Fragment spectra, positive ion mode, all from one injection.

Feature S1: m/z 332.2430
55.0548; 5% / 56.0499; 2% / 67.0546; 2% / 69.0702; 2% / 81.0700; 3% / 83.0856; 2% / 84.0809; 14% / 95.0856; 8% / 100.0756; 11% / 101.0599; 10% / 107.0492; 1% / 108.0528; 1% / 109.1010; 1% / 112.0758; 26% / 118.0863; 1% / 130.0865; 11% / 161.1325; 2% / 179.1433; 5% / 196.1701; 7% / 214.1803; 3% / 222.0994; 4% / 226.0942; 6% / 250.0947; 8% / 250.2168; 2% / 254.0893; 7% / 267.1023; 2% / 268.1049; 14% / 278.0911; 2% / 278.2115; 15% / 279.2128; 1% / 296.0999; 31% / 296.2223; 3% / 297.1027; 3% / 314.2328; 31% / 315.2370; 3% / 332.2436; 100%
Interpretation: Ion C17H34NO5+, likely [M+H]+ of C17H33NO5; structure open. Elutes at 3.4 min.
Peaks: 55.0548 C4H7+ | 56.0499 C3H6N+ | 67.0546 C5H7+ | 69.0702 C5H9+ | 81.0700 C6H9+ | 83.0856 C6H11+ | 84.0809 C5H10N+ | 95.0856 C7H11+ | 100.0756 C5H10NO+ | 101.0599 C5H9O2+ | 107.0492 C7H7O+ | 112.0758 C6H10NO+ | 118.0863 C5H12NO2+ | 130.0865 C6H12NO2+ | 161.1325 C12H17+ | 179.1433 C12H19O+ | 196.1701 C12H22NO+ | 214.1803 C12H24NO2+ | 250.2168 C16H28NO+ (CH6O4 lost) | 278.2115 C17H28NO2+ (3 H2O lost) | 296.2223 C17H30NO3+ (2 H2O lost) | 314.2328 C17H32NO4+ (H2O lost) | 332.2436 C17H34NO5+ (precursor)
Ranked candidates for C17H33NO5 [M+H]+: O=C(O)CCCCCCCCCC(O)CNCCCCC(=O)O (in silico) (11%) | not listed (89%)

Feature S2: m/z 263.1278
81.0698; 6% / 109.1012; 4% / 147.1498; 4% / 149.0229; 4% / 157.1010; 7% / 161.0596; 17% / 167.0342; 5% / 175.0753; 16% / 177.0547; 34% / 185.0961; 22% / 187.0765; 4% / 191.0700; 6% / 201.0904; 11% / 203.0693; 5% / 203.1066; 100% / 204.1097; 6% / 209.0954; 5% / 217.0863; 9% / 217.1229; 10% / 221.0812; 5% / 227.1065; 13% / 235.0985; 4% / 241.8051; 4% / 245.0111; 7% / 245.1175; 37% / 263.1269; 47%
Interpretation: Composition C15H19O4+; not identified further. Elutes at 3.4 min.
Peaks: 81.0698 C6H9+ | 109.1012 C8H13+ | 157.1010 C12H13+ | 161.0596 C10H9O2+ | 167.0342 C8H7O4+ (C7H12 lost) | 175.0753 C11H11O2+ (C4H8O2 lost) | 177.0547 C10H9O3+ (C5H10O lost) | 185.0961 C13H13O+ (C2H6O3 lost) | 191.0700 C11H11O3+ (C4H8O lost) | 201.0904 C13H13O2+ (C2H6O2 lost) | 203.1066 C13H15O2+ (C2H4O2 lost) | 209.0954 C15H13O+ (3 H2O lost) | 217.0863 C13H13O3+ (C2H6O lost) | 217.1229 C14H17O2+ (CH2O2 lost) | 221.0812 C12H13O4+ (C3H6 lost) | 227.1065 C15H15O2+ (2 H2O lost) | 245.1175 C15H17O3+ (H2O lost) | 263.1269 C15H19O4+ (precursor)

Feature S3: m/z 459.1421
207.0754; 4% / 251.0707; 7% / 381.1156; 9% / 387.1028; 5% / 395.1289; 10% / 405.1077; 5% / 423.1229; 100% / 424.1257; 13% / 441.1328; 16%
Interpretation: Not annotated. Elutes at 3.6 min.

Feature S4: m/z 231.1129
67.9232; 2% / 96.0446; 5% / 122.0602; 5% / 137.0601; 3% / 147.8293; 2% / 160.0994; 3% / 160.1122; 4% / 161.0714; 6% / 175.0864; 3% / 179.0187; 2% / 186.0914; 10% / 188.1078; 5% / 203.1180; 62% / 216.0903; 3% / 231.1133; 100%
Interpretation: Composition C13H15N2O2+; not identified further. Elutes at 3.7 min.
Peaks: 96.0446 C5H6NO+ | 122.0602 C7H8NO+ | 137.0601 C8H9O2+ (C5H6N2 lost) | 160.1122 C11H14N+ (C2HNO2 lost) | 161.0714 C9H9N2O+ (C4H6O lost) | 175.0864 C10H11N2O+ (C3H4O lost) | 186.0914 C12H12NO+ (CH3NO lost) | 188.1078 C12H14NO+ (HNCO lost) | 203.1180 C12H15N2O+ (CO lost) | 231.1133 C13H15N2O2+ (precursor)

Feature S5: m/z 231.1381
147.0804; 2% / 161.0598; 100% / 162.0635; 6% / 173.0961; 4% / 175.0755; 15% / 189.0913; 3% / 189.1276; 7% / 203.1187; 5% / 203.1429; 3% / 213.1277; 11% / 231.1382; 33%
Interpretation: Composition C15H19O2+; not identified further. Elutes at 3.7 min.
Peaks: 161.0598 C10H9O2+ (C5H10 lost) | 175.0755 C11H11O2+ (C4H8 lost) | 189.1276 C13H17O+ (C2H2O lost) | 213.1277 C15H17O+ (H2O lost) | 231.1382 C15H19O2+ (precursor)

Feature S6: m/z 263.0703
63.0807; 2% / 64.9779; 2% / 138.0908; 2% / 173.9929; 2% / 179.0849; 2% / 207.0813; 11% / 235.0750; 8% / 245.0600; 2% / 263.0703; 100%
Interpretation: Composition C17H11O3+; not identified further. Elutes at 3.7 min.
Peaks: 179.0849 C14H11+ (C3O3 lost) | 207.0813 C15H11O+ (C2O2 lost) | 235.0750 C16H11O2+ (CO lost) | 245.0600 C17H9O2+ (H2O lost) | 263.0703 C17H11O3+ (precursor)

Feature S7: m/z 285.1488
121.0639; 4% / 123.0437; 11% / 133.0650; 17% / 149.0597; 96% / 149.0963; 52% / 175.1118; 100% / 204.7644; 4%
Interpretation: Composition C18H21O3+; not identified further. Elutes at 3.8 min.
Peaks: 123.0437 C7H7O2+ | 133.0650 C9H9O+ | 149.0597 C9H9O2+ | 149.0963 C10H13O+ | 175.1118 C12H15O+

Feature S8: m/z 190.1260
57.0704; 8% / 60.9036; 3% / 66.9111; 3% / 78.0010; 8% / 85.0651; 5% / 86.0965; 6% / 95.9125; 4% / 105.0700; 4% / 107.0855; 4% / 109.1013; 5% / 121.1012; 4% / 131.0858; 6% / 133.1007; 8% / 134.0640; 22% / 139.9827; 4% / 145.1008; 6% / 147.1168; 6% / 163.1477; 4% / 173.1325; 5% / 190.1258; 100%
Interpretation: Composition C9H20NOS+; not identified further. Elutes at 4.0 min.
Peaks: 57.0704 C4H9+ | 78.0010 CH4NOS+ | 85.0651 C5H9O+ | 86.0965 C5H12N+ | 107.0855 C8H11+ (CH9NOS lost) | 109.1013 C8H13+ (CH7NOS lost) | 121.1012 C9H13+ (H7NOS lost) | 134.0640 C5H12NOS+ (C4H8 lost) | 190.1258 C9H20NOS+ (precursor)

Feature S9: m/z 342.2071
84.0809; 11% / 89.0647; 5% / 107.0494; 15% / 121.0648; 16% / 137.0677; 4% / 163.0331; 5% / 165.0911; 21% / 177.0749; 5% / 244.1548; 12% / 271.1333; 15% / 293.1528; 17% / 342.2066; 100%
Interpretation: Composition C21H28NO3+; not identified further. Elutes at 4.1 min.
Peaks: 84.0809 C5H10N+ | 107.0494 C7H7O+ | 121.0648 C8H9O+ | 165.0911 C10H13O2+ | 271.1333 C17H19O3+ (C4H9N lost) | 342.2066 C21H28NO3+ (precursor)

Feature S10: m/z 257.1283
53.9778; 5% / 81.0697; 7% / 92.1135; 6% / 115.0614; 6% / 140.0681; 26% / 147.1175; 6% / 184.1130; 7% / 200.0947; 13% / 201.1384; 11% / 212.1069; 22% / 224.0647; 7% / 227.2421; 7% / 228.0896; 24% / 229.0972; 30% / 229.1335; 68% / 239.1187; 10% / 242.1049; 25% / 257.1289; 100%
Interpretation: Composition C15H17N2O2+; not identified further. Elutes at 4.2 min.
Peaks: 81.0697 C6H9+ | 147.1175 C11H15+ | 184.1130 C13H14N+ (C2H3NO2 lost) | 200.0947 C12H12N2O+• | 201.1384 C13H17N2+ (C2O2 lost) | 212.1069 C14H14NO+ (CH3NO lost) | 228.0896 C13H12N2O2+• | 229.0972 C13H13N2O2+ (C2H4 lost) | 229.1335 C14H17N2O+ (CO lost) | 239.1187 C15H15N2O+ (H2O lost) | 242.1049 C14H14N2O2+• | 257.1289 C15H17N2O2+ (precursor)

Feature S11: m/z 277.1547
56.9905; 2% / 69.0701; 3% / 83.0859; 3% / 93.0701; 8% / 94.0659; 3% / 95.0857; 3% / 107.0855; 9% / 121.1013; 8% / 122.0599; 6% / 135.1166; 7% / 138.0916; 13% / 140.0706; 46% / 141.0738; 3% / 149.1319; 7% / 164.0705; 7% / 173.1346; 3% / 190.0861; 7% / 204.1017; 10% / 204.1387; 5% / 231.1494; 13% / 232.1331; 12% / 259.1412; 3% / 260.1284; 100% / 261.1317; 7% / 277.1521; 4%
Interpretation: Composition C15H21N2O3+; not identified further. Elutes at 4.3 min.
Peaks: 93.0701 C7H9+ | 107.0855 C8H11+ | 121.1013 C9H13+ | 122.0599 C7H8NO+ | 135.1166 C10H15+ | 138.0916 C8H12NO+ | 140.0706 C7H10NO2+ | 149.1319 C11H17+ | 164.0705 C9H10NO2+ | 190.0861 C11H12NO2+ (C4H9NO lost) | 204.1017 C12H14NO2+ (C3H7NO lost) | 204.1387 C13H18NO+ (C2H3NO2 lost) | 231.1494 C14H19N2O+ (CH2O2 lost) | 232.1331 C14H18NO2+ (CH3NO lost) | 260.1284 C15H18NO3+ (NH3 lost) | 277.1521 C15H21N2O3+ (precursor)

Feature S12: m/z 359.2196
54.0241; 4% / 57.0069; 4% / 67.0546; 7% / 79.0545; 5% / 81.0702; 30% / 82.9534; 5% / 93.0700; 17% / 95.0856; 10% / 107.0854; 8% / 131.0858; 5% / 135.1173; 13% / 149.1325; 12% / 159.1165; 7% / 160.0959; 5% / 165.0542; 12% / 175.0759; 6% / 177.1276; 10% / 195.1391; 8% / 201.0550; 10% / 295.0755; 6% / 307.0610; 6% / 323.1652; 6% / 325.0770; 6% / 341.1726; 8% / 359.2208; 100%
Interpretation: Composition C20H32NaO4+; not identified further. Another ion of the same compound would help confirm this. Elutes at 4.5 min.
Peaks: 67.0546 C5H7+ | 79.0545 C6H7+ | 81.0702 C6H9+ | 93.0700 C7H9+ | 95.0856 C7H11+ | 107.0854 C8H11+ | 131.0858 C10H11+ | 135.1173 C10H15+ | 149.1325 C11H17+ | 159.1165 C12H15+ | 165.0542 C9H9O3+ | 175.0759 C11H11O2+ | 177.1276 C12H17O+ | 195.1391 C12H19O2+ | 359.2208 C20H32NaO4+ (precursor)

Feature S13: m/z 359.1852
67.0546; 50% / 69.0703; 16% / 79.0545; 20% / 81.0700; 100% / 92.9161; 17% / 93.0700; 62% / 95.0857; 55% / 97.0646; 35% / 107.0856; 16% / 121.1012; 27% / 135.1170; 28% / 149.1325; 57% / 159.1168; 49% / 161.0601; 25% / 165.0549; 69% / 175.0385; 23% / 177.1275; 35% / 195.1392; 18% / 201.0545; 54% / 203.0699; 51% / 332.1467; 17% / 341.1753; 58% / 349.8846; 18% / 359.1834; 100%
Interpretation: Composition C21H27O5+; not identified further. Elutes at 4.5 min.
Peaks: 67.0546 C5H7+ | 69.0703 C5H9+ | 79.0545 C6H7+ | 81.0700 C6H9+ | 93.0700 C7H9+ | 95.0857 C7H11+ | 97.0646 C6H9O+ | 107.0856 C8H11+ | 121.1012 C9H13+ | 135.1170 C10H15+ | 149.1325 C11H17+ | 159.1168 C12H15+ | 161.0601 C10H9O2+ | 165.0549 C9H9O3+ | 175.0385 C10H7O3+ | 177.1275 C12H17O+ | 201.0545 C12H9O3+ | 203.0699 C12H11O3+ | 341.1753 C21H25O4+ (H2O lost) | 359.1834 C21H27O5+ (precursor)

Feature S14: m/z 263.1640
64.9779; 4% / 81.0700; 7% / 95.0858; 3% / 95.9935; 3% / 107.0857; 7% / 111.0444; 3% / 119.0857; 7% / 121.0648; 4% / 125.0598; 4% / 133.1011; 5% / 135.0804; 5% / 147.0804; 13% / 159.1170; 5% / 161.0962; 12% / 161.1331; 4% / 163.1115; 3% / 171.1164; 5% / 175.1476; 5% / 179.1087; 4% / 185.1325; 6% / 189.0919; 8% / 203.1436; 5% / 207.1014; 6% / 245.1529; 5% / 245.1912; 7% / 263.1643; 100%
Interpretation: Composition C16H23O3+; not identified further. Elutes at 4.6 min.
Peaks: 81.0700 C6H9+ | 95.0858 C7H11+ | 107.0857 C8H11+ | 111.0444 C6H7O2+ | 119.0857 C9H11+ | 121.0648 C8H9O+ | 125.0598 C7H9O2+ | 133.1011 C10H13+ | 135.0804 C9H11O+ | 147.0804 C10H11O+ | 159.1170 C12H15+ | 161.0962 C11H13O+ | 161.1331 C12H17+ | 163.1115 C11H15O+ | 171.1164 C13H15+ (C3H8O3 lost) | 175.1476 C13H19+ (C3H4O3 lost) | 185.1325 C14H17+ (C2H6O3 lost) | 189.0919 C12H13O2+ (C4H10O lost) | 203.1436 C14H19O+ (C2H4O2 lost) | 207.1014 C12H15O3+ (C4H8 lost) | 245.1529 C16H21O2+ (H2O lost) | 263.1643 C16H23O3+ (precursor)

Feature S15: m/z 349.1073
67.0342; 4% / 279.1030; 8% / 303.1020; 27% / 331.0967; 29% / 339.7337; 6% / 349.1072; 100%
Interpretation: Ion C21H17O5+, likely [M+H]+ of C21H16O5; structure open. Elutes at 4.6 min.
Peaks: 303.1020 C20H15O3+ (CH2O2 lost) | 331.0967 C21H15O4+ (H2O lost) | 349.1072 C21H17O5+ (precursor)
Ranked candidates for C21H16O5 [M+H]+: Cc1cc2oc(=O)c(CC(=O)O)c(C)c2c2occ(-c3ccccc3)c12 (12%) | Cc1c(CC(=O)O)c(=O)oc2c(C)c3occ(-c4ccccc4)c3cc12 (3%) | not listed (85%)

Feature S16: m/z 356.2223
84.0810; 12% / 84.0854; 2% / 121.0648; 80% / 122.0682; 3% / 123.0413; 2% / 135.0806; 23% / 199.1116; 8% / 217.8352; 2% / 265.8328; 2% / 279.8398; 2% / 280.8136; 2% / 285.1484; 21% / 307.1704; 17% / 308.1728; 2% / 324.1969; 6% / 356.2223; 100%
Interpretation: Composition C22H30NO3+; not identified further. Elutes at 4.9 min.
Peaks: 84.0810 C5H10N+ | 121.0648 C8H9O+ | 135.0806 C9H11O+ | 199.1116 C14H15O+ | 285.1484 C18H21O3+ (C4H9N lost) | 307.1704 C21H23O2+ (CH7NO lost) | 324.1969 C21H26NO2+ (CH4O lost) | 356.2223 C22H30NO3+ (precursor)

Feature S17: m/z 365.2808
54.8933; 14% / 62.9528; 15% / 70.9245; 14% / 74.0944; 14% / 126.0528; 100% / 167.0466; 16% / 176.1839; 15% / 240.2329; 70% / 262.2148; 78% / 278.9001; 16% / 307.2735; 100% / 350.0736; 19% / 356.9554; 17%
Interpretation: No confident match or formula. Elutes at 4.9 min.

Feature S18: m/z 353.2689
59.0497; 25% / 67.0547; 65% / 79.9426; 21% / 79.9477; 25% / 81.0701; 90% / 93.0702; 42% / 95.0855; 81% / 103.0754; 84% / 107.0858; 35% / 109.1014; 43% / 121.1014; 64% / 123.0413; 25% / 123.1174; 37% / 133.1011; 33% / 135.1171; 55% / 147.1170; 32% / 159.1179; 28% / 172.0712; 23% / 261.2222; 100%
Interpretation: Ion C21H37O4+, likely [M+H]+ of C21H36O4; structure open. Elutes at 5.6 min.
Peaks: 59.0497 C3H7O+ | 67.0547 C5H7+ | 81.0701 C6H9+ | 93.0702 C7H9+ | 95.0855 C7H11+ | 103.0754 C5H11O2+ | 107.0858 C8H11+ | 109.1014 C8H13+ | 121.1014 C9H13+ | 123.1174 C9H15+ | 133.1011 C10H13+ | 135.1171 C10H15+ | 147.1170 C11H15+ | 159.1179 C12H15+ | 261.2222 C18H29O+ (C3H8O3 lost)

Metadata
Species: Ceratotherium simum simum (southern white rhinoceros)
Instrument: Q Exactive
Sex: female
Method: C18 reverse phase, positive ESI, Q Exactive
Extract: methanol-water (1:1)
Material: feces
Health: healthy
Dataset: SD Zoo - Rhino fecal samples 2019
Keywords: Rhino, fecal
